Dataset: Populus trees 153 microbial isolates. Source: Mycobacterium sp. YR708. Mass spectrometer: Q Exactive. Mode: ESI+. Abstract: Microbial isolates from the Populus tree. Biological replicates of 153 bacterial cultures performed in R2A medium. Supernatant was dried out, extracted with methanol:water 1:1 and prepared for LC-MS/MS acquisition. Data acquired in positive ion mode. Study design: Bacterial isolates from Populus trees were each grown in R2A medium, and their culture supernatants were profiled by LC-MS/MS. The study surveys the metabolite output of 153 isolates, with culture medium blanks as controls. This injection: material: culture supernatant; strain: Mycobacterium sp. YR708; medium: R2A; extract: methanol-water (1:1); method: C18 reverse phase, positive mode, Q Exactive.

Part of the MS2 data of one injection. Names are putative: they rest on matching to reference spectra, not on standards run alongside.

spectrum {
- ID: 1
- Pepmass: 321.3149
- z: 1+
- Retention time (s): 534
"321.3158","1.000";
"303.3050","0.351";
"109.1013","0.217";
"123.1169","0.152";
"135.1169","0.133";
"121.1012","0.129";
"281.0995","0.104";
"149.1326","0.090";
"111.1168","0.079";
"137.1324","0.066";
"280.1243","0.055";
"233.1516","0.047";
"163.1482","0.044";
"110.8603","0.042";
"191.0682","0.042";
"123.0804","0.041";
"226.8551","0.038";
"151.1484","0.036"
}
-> Fragment formulas: 303.3050 C22H39+, 149.1326 C11H17+, 135.1169 C10H15+, 123.1169 C9H15+, 121.1012 C9H13+, 109.1013 C8H13+. Composition C22H41O+; not identified further.

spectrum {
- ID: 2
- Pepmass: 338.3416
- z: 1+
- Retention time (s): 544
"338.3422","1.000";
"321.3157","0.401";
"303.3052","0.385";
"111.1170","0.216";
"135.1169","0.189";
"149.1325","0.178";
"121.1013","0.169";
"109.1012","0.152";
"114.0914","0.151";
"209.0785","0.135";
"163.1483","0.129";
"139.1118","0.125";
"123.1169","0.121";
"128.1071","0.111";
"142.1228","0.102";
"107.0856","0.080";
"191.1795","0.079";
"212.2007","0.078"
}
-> Losses: H3N (ammonia) to 321.3157. C22H43NO, [M+H]+: FA 22:1 amide or an isomer (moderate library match).

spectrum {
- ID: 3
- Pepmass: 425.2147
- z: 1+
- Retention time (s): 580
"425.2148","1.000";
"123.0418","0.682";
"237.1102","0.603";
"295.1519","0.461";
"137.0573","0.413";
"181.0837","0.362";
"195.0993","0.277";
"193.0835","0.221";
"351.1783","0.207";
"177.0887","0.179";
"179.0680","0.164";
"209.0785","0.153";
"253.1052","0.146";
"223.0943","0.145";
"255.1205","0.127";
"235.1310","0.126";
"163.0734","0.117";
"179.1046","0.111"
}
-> Fragment formulas: 295.1519 C14H24NaO5+, 237.1102 C11H18NaO4+, 195.0993 C9H16NaO3+, 181.0837 C8H14NaO3+, 137.0573 C6H10NaO2+, 123.0418 C5H8NaO2+. C20H34NaO8+; most likely C20H34O8 as [M+Na]+. No structure assigned.

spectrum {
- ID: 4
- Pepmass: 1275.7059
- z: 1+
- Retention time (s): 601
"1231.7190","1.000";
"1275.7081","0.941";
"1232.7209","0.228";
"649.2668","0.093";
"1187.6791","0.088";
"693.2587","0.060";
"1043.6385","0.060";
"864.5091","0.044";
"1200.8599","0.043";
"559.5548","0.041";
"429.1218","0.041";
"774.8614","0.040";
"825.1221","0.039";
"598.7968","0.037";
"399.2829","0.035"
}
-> No confident match or formula.

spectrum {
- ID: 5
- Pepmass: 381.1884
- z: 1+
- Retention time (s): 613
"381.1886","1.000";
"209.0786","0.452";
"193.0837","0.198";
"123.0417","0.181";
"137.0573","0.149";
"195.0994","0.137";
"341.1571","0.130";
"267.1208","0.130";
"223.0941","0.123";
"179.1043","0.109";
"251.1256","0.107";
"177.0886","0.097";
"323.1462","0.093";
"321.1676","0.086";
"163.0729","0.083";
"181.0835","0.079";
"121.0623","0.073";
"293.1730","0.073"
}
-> C18H30NaO7+; most likely C18H30O7 as [M+Na]+. No structure assigned.

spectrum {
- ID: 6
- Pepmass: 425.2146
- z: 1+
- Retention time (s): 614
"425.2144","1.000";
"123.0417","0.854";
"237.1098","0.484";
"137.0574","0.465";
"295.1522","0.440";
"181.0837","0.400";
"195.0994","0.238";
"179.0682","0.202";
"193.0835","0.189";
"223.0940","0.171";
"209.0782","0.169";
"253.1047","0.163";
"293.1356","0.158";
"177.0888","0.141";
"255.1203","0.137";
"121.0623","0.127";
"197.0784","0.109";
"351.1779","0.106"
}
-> C20H34NaO8+; most likely C20H34O8 as [M+Na]+. No structure assigned.

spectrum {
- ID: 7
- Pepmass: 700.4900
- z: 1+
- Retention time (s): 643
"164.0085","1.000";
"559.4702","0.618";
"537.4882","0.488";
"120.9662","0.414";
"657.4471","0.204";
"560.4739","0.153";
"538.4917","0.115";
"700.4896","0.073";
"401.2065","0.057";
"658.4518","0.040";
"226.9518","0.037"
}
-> Assigned ions: 559.4702 C34H64NaO4+, 164.0085 C2H8NNaO4P+. C36H72NNaO8P+; most likely C36H72NO8P as [M+Na]+. No structure assigned. Class: Glycerophospholipids.

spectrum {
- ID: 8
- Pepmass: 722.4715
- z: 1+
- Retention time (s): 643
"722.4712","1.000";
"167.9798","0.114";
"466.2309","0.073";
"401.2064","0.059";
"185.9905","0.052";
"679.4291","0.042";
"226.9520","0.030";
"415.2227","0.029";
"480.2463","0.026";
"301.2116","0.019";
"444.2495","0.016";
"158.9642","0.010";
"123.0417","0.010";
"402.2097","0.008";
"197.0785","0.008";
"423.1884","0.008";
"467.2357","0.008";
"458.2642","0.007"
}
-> Not annotated.

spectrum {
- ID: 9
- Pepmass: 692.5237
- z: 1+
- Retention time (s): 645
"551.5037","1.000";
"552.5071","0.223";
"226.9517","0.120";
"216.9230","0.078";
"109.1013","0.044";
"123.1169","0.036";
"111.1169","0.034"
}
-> Main product ions: 551.5037 C35H67O4+, 109.1013 C8H13+. [M+H]+ of PE 32:0, C37H74NO8P (rule-based lipid annotation).
